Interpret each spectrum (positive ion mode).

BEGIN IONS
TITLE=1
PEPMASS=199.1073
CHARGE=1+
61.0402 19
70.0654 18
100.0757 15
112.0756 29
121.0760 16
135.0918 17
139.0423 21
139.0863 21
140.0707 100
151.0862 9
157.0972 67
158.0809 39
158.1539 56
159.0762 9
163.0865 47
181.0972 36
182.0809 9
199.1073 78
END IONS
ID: Ion formula C9H15N2O3+; adduct and structure open. tR 0.5 min.

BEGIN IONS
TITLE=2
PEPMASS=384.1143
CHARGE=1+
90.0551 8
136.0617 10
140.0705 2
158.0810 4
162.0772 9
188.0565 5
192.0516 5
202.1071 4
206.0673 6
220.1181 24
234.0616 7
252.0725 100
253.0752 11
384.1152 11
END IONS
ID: Level 2: S-N6-succinyladenosine | C14H17N5O8 | [M+H]+ | O=C(O)CC(Nc1ncnc2c1ncn2C1OC(CO)C(O)C1O)C(=O)O. tR 0.5 min.

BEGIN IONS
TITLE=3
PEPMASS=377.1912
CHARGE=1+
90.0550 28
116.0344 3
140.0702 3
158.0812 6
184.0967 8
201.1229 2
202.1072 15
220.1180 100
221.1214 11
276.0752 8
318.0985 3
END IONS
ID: Main product ions: 220.1180 C9H18NO5+, 202.1072 C9H16NO4+, 90.0550 C3H8NO2+. Likely formula C16H28N2O8 ([M+H]+, ion C16H29N2O8+). Class: Carboxylic acids and derivatives. tR 0.6 min.

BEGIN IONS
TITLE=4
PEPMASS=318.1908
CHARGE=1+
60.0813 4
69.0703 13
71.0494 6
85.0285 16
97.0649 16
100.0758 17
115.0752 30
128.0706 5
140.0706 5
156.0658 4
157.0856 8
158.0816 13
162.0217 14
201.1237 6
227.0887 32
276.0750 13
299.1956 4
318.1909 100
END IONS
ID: Fragment formulas: 158.0816 C7H12NO3+, 115.0752 C6H11O2+, 100.0758 C5H10NO+, 97.0649 C6H9O+, 85.0285 C4H5O2+, 69.0703 C5H9+. Lipid: CAR 8:1;O2 (C15H27NO6, [M+H]+). Only the carbons, unsaturation and extra oxygens of the chain are known. tR 0.6 min.

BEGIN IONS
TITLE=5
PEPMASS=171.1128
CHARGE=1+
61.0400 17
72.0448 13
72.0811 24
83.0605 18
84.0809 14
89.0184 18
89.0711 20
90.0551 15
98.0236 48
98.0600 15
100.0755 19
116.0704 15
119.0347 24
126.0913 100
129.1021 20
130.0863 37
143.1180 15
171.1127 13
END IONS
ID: Fragments: 130.0863 C6H12NO2+, 126.0913 C7H12NO+, 98.0236 C4H4NO2+. Ion formula C8H15N2O2+; adduct and structure open. tR 0.6 min.

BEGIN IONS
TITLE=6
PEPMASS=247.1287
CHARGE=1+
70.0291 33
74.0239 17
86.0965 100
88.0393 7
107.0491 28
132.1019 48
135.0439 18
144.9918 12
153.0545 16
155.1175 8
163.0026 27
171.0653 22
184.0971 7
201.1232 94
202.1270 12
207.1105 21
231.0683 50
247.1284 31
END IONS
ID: Likely formula C10H18N2O5 ([M+H]+, ion C10H19N2O5+). tR 0.6 min.

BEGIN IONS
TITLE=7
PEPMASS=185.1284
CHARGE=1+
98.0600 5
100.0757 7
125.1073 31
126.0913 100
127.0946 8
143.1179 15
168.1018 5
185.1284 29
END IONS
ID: Ion formula C9H17N2O2+; adduct and structure open. tR 0.6 min.

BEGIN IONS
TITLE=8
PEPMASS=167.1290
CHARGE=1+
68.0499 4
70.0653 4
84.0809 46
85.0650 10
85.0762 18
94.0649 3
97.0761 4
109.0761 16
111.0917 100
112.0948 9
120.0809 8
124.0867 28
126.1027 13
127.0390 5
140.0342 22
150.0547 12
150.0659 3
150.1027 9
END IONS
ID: Likely formula C8H14N4 ([M+H]+, ion C8H15N4+). tR 0.6 min.

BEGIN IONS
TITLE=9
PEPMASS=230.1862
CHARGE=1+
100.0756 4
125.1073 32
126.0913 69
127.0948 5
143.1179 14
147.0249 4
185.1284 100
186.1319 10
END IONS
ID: Fragments: 185.1284 C9H17N2O2+, 143.1179 C7H15N2O+, 126.0913 C7H12NO+, 125.1073 C7H13N2+. Ion formula C11H24N3O2+; adduct and structure open. Class: Carboxylic acids and derivatives. tR 0.7 min.

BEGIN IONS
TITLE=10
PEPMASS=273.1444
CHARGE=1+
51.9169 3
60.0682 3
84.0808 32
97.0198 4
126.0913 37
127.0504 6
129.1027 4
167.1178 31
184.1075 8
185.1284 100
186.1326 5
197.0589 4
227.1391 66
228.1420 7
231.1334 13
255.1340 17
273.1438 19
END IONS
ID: Likely formula C12H20N2O5 ([M+H]+, ion C12H21N2O5+). Class: Carboxylic acids and derivatives. tR 0.7 min.
Ranked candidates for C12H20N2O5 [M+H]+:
- 2-acetamido-6-(4-hydroxy-2-oxopyrrolidin-1-yl)hexanoic acid, CC(=O)NC(CCCCN1CC(O)CC1=O)C(=O)O 50%
- other 50%

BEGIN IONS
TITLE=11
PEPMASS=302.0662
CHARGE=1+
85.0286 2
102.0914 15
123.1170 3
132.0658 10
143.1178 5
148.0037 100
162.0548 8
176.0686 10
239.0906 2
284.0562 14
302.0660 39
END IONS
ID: Fragment formulas: 284.0562 C10H15NNaO5S+, 176.0686 C8H11NNaO2+, 162.0548 C9H8NO2+, 132.0658 C5H10NO3+, 102.0914 C5H12NO+. Likely formula C10H17NO6S ([M+Na]+, ion C10H17NNaO6S+). tR 0.7 min.

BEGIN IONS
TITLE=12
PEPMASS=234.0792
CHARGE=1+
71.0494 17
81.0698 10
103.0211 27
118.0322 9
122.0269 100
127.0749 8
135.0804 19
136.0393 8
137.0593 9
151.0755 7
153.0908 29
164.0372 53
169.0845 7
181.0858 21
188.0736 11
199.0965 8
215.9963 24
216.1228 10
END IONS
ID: Likely formula C9H15NO4S ([M+H]+, ion C9H16NO4S+). Class: Carboxylic acids and derivatives. tR 0.8 min.
Ranked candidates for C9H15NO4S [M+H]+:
- 2-acetamido-3-(3-oxobutylsulfanyl)propanoic acid, CC(=O)CCSCC(NC(C)=O)C(=O)O 11%
- CCCC(=O)SCC(NC(C)=O)C(=O)O (in silico) 5%
- 2-acetamido-3-(2-methylpropanoylsulfanyl)propanoic acid, CC(=O)NC(CSC(=O)C(C)C)C(=O)O 4%
- other 80%

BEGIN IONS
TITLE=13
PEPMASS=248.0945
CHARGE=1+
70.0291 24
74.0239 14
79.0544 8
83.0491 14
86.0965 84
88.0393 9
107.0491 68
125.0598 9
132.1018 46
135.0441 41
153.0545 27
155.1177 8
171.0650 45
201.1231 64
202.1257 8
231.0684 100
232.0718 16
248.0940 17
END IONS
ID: Ion formula C10H18NO4S+; adduct and structure open. tR 0.8 min.

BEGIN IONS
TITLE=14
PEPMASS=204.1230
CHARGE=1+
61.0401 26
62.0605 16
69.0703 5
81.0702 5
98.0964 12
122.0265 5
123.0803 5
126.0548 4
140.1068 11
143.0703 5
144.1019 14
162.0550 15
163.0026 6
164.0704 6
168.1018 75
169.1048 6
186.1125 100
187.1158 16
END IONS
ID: Ion formula C9H18NO4+; adduct and structure open. tR 0.8 min.

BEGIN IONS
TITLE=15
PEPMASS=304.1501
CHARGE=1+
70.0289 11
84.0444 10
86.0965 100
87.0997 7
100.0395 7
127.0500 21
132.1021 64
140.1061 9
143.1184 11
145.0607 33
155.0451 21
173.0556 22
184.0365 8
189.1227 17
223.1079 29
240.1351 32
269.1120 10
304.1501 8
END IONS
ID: Likely formula C12H21N3O6 ([M+H]+, ion C12H22N3O6+). Class: Polypeptides. tR 0.8 min.
Ranked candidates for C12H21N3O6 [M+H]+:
- Asp-Gly-Leu, CC(C)CC(NC(=O)CNC(=O)C(N)CC(=O)O)C(=O)O 16%
- Asp-Gly-Ile, CCC(C)C(NC(=O)CNC(=O)C(N)CC(=O)O)C(=O)O 9%
- other 75%

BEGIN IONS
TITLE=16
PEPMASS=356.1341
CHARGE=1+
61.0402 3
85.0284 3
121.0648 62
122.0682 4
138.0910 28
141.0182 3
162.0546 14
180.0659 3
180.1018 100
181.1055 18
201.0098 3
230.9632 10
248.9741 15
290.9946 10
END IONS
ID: Likely formula C16H21NO8 ([M+H]+, ion C16H22NO8+). Class: Organooxygen compounds. tR 0.8 min.
Ranked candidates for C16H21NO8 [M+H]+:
- CC(=O)NCCc1ccc(OC2OC(C(=O)O)C(O)C(O)C2O)cc1 (in silico) 21%
- other 79%

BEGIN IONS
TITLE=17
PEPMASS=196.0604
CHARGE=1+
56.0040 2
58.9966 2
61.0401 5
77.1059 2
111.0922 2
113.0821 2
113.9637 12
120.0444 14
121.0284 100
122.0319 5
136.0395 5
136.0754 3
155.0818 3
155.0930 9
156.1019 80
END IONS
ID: Main product ions: 136.0395 C7H6NO2+, 121.0284 C7H5O2+, 120.0444 C7H6NO+. Likely formula C9H9NO4 ([M+H]+, ion C9H10NO4+). tR 0.9 min.

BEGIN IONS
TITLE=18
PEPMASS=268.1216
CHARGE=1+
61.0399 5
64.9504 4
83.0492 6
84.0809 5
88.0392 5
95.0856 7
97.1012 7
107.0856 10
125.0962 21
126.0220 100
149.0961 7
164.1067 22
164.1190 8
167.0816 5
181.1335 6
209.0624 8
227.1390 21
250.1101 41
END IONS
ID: Likely formula C10H21NO5S ([M+H]+, ion C10H22NO5S+). Class: Fatty Acyls. tR 0.9 min.

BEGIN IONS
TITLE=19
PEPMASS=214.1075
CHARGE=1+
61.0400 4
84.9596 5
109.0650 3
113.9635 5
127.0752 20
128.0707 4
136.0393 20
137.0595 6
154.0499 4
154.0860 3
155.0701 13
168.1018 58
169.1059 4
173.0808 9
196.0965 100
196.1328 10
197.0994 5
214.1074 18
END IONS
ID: Peaks explained: 196.0965 C10H14NO3+, 168.1018 C9H14NO2+, 136.0393 C7H6NO2+. Ion formula C10H16NO4+; adduct and structure open. tR 1.0 min.

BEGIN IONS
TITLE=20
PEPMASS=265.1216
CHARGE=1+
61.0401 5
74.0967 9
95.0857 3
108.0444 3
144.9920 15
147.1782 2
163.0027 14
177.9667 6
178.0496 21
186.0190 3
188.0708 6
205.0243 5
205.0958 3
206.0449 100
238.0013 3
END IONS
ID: No annotation. tR 1.0 min.

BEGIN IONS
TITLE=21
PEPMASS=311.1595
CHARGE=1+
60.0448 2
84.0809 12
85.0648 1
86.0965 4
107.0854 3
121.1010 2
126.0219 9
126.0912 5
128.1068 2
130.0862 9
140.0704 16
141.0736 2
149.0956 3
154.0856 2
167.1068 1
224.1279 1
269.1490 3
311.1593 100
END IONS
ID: Peaks explained: 149.0956 C10H13O+, 140.0704 C7H10NO2+, 130.0862 C6H12NO2+, 126.0912 C7H12NO+, 86.0965 C5H12N+, 84.0809 C5H10N+. Likely formula C15H22N2O5 ([M+H]+, ion C15H23N2O5+). Class: Carboxylic acids and derivatives. tR 1.0 min.
Ranked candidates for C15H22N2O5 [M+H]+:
- COc1cn(CCCCC(NC(C)=O)C(=O)O)c(C)cc1=O (in silico) 7%
- CCc1c(O)c(=O)ccn1CCCCC(NC(C)=O)C(=O)O (in silico) 3%
- other 90%

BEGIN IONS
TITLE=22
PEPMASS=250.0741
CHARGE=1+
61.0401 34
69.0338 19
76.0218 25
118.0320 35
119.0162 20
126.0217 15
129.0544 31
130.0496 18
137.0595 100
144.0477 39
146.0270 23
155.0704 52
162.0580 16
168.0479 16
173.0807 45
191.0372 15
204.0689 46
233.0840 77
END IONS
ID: Likely formula C9H15NO5S ([M+H]+, ion C9H16NO5S+). Class: Carboxylic acids and derivatives. tR 1.0 min.
Ranked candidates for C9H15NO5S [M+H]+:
- CC(=O)NC(CSCC(C)C(=O)O)C(=O)O 15%
- 3-[(2R)-2-acetamido-2-carboxyethyl]sulfanylbutanoic acid, CC(=O)NC(CSC(C)CC(=O)O)C(=O)O 10%
- other 75%

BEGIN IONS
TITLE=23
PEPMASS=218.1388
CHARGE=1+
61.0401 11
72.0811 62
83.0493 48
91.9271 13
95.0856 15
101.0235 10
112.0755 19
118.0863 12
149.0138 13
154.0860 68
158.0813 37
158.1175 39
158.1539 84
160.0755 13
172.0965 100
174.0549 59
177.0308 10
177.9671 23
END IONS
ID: Ion formula C10H20NO4+; adduct and structure open. tR 1.0 min.

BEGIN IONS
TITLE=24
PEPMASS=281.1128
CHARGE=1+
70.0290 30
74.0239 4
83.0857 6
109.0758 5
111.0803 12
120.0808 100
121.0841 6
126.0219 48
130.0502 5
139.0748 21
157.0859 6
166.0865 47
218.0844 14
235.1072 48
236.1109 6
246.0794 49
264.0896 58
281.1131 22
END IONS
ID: Likely formula C13H16N2O5 ([M+H]+, ion C13H17N2O5+). tR 1.1 min.
Ranked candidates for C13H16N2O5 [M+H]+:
- Asp-Phe, NC(CC(=O)O)C(=O)NC(Cc1ccccc1)C(=O)O 9%
- beta-aspartyl-phenylalanine, NC(CC(=O)NC(Cc1ccccc1)C(=O)O)C(=O)O 5%
- other 86%

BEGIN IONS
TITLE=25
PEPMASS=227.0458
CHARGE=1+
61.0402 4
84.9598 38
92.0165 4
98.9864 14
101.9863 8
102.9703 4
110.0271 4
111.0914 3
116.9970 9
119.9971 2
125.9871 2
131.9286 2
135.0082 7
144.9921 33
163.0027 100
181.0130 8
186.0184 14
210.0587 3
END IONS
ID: Unknown. tR 1.1 min.

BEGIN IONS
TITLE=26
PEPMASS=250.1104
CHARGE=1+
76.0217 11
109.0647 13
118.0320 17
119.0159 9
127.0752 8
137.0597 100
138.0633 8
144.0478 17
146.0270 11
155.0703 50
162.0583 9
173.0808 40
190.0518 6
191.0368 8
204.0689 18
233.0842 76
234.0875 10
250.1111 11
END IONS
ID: Assigned ions: 233.0842 C10H17O4S+, 155.0703 C8H11O3+, 137.0597 C8H9O2+. Ion formula probably C10H20NO4S+. tR 1.1 min.

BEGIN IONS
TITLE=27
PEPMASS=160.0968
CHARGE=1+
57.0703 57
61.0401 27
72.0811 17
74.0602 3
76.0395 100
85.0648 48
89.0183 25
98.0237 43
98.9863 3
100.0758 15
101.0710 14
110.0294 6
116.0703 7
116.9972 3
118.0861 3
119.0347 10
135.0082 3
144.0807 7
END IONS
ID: Likely formula C7H13NO3 ([M+H]+, ion C7H14NO3+). Class: Carboxylic acids and derivatives. tR 1.2 min.
Ranked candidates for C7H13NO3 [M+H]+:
- Gly-C5:0, CCCCC(=O)NCC(=O)O 19%
- Isovalerylglycine, CC(C)CC(=O)NCC(=O)O 8%
- other 73%

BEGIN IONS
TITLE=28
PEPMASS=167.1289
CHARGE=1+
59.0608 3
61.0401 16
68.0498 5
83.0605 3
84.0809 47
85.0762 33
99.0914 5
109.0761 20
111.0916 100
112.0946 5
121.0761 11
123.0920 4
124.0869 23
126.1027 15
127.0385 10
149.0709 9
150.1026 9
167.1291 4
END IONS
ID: Assigned ions: 124.0869 C6H10N3+, 111.0916 C6H11N2+, 85.0762 C4H9N2+, 84.0809 C5H10N+. Ion formula C8H15N4+; adduct and structure open. tR 1.3 min.

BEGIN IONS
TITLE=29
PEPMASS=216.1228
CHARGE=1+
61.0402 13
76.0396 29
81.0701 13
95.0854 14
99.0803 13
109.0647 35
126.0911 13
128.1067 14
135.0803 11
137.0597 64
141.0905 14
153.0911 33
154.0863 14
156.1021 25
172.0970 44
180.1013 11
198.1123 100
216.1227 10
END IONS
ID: Likely formula C10H17NO4 ([M+H]+, ion C10H18NO4+). tR 1.3 min.

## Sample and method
Species: Rattus norvegicus
MS platform: Q Exactive
Preparation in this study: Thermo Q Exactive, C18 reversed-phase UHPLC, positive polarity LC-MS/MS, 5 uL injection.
Sample metadata: method: C18 RP-UHPLC, Q Exactive, positive mode; material: urine
